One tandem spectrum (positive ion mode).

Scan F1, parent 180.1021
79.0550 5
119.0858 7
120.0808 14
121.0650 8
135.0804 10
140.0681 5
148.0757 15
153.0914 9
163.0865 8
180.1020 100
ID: Composition C10H14NO2+; not identified further. May be an in-source fragment. Retention 2.4 min.
Peaks: 79.0550 C6H7+ | 119.0858 C9H11+ | 120.0808 C8H10N+ | 121.0650 C8H9O+ | 135.0804 C9H11O+ | 148.0757 C9H10NO+ | 153.0914 C9H13O2+ | 180.1020 C10H14NO2+ precursor

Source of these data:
Sample origin: Rattus norvegicus
Acquired on: Q Exactive
Study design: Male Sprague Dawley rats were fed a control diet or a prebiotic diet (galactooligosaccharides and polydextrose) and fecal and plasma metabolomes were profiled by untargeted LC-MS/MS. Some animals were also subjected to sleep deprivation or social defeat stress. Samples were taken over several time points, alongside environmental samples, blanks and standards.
Run details: method: C18 reverse phase, positive mode, Q Exactive; treatment: prebiotic diet (GOS and polydextrose); extract: methanol-water methanol-water (1:1); strain: Sprague Dawley; latitude and longitude as deposited: 42.06 N, 87.67 W; time: time point 2; material: feces
Data set: ONR Primary - Stool and Plasma
